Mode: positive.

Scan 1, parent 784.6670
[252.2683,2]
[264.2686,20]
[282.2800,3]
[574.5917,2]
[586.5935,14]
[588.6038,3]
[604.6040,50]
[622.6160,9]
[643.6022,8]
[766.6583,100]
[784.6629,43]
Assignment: Likely formula C46H89NO8 ([M+H]+, ion C46H90NO8+). Class: Sphingolipids. Eluted at 8.0 min.

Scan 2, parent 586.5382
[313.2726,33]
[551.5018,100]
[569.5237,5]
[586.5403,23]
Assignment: Fragments are those of a diacylglycerol. Mass fits DG 16:0_16:0, C35H68O5, as [M+NH4]+. The spectrum gives chain length, not branching or attachment site. Eluted at 8.0 min.

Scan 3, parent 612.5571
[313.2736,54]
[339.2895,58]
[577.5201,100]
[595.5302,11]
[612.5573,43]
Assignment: Fragments are those of a diacylglycerol. Mass fits DG 16:0_18:1, C37H70O5, as [M+NH4]+. Double-bond positions are not determined. Eluted at 8.1 min.

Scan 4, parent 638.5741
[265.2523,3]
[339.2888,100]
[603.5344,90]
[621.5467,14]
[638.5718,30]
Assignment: Peaks explained: 603.5344 C39H71O4+, 339.2888 C21H39O3+. diacylglycerol; DG 18:1_18:1; C39H72O5; [M+NH4]+. Double-bond positions are not determined. Eluted at 8.1 min.

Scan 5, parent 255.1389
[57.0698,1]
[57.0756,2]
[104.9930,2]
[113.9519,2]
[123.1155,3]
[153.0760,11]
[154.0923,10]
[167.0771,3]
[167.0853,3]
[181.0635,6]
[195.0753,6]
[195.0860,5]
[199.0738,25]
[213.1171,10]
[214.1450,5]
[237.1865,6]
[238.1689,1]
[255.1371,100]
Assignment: Not annotated. Eluted at 8.1 min.

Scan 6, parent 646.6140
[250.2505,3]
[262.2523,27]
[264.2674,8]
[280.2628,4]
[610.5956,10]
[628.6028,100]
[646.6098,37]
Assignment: Likely formula C42H79NO3 ([M+H]+, ion C42H80NO3+). Class: Sphingolipids. Eluted at 8.2 min.

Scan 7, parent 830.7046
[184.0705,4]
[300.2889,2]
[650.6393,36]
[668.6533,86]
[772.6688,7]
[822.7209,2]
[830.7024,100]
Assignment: Likely formula C48H95NO9 ([M+H]+, ion C48H96NO9+). Class: Sphingolipids. Eluted at 8.2 min.

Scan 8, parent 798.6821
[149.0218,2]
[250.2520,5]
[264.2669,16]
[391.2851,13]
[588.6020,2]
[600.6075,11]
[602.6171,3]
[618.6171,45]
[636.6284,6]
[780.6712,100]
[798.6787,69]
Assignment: Assigned ions: 780.6712 C47H90NO7+, 618.6171 C41H80NO2+. Likely formula C47H91NO8 ([M+H]+, ion C47H92NO8+). Class: Sphingolipids. Eluted at 8.2 min.

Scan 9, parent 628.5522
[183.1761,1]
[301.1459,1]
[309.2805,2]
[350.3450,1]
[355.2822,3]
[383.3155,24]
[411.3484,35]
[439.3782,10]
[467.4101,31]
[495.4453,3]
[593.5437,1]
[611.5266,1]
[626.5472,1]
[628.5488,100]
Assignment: [M+NH4]+ of TG 34:0, C37H70O6 (rule-based lipid annotation). Only the total of carbons and double bonds is known. Eluted at 8.3 min.

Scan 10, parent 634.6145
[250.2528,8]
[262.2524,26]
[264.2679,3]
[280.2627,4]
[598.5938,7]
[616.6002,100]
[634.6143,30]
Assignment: Likely formula C41H79NO3 ([M+H]+, ion C41H80NO3+). Eluted at 8.4 min.

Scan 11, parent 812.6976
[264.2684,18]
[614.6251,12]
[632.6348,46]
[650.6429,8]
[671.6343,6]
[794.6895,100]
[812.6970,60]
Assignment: Likely formula C48H93NO8 ([M+H]+, ion C48H94NO8+). Class: Sphingolipids. Eluted at 8.5 min.

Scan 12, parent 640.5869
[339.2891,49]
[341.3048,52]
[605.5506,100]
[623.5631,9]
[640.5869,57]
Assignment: [M+NH4]+ of DG 18:0_18:1, C39H74O5 (rule-based lipid annotation). Chain lengths come from the fragments; sn-positions and double-bond positions are open. Eluted at 8.5 min.

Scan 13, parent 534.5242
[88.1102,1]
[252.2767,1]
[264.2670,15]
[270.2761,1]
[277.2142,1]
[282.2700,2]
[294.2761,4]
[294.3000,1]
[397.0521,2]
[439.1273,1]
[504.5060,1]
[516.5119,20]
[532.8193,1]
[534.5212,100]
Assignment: Peaks explained: 516.5119 C35H66NO+, 264.2670 C18H34N+. ceramide; Cer 18:1;O2/17:0; C35H69NO3; [M+H-H2O]+. Double-bond positions are not determined. Eluted at 8.6 min.

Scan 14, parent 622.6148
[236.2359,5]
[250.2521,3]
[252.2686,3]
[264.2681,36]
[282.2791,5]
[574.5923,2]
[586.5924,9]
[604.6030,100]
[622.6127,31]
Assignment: Head-group and chain ions give ceramide: Cer 18:1;O2/22:0, C40H79NO3, [M+H]+. Double-bond positions are not determined. Eluted at 8.6 min.

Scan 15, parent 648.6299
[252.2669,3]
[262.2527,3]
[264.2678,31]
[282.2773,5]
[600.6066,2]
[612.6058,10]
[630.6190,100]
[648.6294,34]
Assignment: Cer 18:1;O2/24:1, C42H81NO3, [M+H]+; ceramide by its class-specific fragments. Double-bond positions are not determined. Eluted at 8.6 min.

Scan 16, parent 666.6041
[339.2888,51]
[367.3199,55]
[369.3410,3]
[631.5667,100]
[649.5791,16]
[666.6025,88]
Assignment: Head-group and chain ions give diacylglycerol: DG 18:1_20:1, C41H76O5, [M+NH4]+. Eluted at 8.6 min.

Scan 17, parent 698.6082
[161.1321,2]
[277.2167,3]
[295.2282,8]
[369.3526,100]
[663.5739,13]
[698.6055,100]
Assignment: Peaks explained: 663.5739 C45H75O3+, 369.3526 C27H45+. Likely formula C45H76O4 ([M+NH4]+, ion C45H80NO4+). Class: Steroids and steroid derivatives. Eluted at 8.6 min.

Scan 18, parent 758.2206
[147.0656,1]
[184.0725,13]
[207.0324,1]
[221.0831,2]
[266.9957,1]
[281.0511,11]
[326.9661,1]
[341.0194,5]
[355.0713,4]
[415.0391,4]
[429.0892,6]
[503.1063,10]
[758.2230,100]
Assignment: Unknown. Eluted at 8.6 min.

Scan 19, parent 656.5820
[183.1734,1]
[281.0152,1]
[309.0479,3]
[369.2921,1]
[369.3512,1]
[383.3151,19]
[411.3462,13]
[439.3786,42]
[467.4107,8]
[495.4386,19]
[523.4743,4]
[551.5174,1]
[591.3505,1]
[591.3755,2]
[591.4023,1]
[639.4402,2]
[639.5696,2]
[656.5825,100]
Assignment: [M+NH4]+ of TG 36:0, C39H74O6 (rule-based lipid annotation). Eluted at 8.8 min.

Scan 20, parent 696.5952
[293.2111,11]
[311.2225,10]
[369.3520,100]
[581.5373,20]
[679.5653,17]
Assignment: Fragments: 679.5653 C45H75O4+, 369.3520 C27H45+, 311.2225 C18H31O4+, 293.2111 C18H29O3+. Composition C45H78NO4+; not identified further. Class: Steroids and steroid derivatives. Eluted at 8.8 min.

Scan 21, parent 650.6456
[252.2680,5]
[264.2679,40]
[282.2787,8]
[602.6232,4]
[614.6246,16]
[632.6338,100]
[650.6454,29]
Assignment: [M+H]+ of Cer 18:1;O2/24:0, C42H83NO3 (rule-based lipid annotation). Double-bond positions are not determined. Eluted at 9.0 min.

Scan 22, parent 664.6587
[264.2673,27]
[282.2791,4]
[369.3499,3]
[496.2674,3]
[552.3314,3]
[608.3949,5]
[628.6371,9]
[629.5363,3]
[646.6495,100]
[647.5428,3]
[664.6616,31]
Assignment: Likely formula C43H85NO3 ([M+H]+, ion C43H86NO3+). Class: Sphingolipids. Eluted at 9.2 min.

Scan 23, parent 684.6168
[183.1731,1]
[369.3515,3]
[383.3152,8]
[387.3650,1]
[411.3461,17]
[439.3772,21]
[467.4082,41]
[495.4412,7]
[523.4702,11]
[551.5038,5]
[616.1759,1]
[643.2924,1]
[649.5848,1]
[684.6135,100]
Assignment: Level 3: TG 38:0 | C41H78O6 | [M+NH4]+. Eluted at 9.2 min.

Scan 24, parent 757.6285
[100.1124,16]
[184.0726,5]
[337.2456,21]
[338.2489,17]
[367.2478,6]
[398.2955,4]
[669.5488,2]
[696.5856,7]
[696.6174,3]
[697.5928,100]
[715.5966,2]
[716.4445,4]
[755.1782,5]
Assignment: Unassigned. Eluted at 9.4 min.

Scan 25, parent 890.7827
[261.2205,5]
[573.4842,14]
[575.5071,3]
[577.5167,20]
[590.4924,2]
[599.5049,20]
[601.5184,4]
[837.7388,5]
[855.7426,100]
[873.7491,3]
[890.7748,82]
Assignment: Likely formula C55H100O7 ([M+NH4]+, ion C55H104NO7+). Class: Glycerolipids. Eluted at 9.4 min.

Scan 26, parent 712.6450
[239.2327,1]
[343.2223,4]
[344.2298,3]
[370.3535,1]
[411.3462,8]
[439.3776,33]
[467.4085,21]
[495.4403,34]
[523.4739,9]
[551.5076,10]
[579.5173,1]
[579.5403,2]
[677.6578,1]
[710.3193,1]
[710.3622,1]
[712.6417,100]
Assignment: Fragment formulas: 523.4739 C33H63O4+, 495.4403 C31H59O4+, 467.4085 C29H55O4+, 439.3776 C27H51O4+, 411.3462 C25H47O4+. triacylglycerol; TG 40:0; C43H82O6; [M+NH4]+. Only the total of carbons and double bonds is known. Eluted at 9.5 min.

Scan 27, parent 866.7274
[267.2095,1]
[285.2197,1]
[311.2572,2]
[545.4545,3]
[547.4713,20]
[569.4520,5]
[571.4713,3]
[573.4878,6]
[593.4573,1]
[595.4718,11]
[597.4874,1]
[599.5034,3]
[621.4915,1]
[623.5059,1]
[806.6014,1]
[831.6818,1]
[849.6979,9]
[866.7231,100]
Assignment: Peaks explained: 849.6979 C55H93O6+, 595.4718 C39H63O4+, 573.4878 C37H65O4+, 569.4520 C37H61O4+, 547.4713 C35H63O4+, 545.4545 C35H61O4+. Level 3: TG 52:7 | C55H92O6 | [M+NH4]+. Eluted at 9.7 min.

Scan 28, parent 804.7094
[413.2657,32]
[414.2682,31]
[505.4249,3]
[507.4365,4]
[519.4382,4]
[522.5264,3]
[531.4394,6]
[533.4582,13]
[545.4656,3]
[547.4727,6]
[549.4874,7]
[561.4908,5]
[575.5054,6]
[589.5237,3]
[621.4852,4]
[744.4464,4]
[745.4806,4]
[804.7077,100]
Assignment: Lipid: TG 47:3 (C50H90O6, [M+NH4]+). Eluted at 9.8 min.

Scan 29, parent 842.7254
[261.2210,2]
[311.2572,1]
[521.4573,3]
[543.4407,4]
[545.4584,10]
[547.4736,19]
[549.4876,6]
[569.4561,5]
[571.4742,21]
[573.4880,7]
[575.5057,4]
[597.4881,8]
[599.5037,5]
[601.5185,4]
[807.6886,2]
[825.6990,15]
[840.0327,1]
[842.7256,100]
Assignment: [M+NH4]+ of TG 50:5, C53H92O6 (rule-based lipid annotation). Eluted at 9.8 min.

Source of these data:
Species: Mus musculus
This injection: treatment: control diet; time: 24 weeks of age; strain: C57BL/6; material: plasma
Title: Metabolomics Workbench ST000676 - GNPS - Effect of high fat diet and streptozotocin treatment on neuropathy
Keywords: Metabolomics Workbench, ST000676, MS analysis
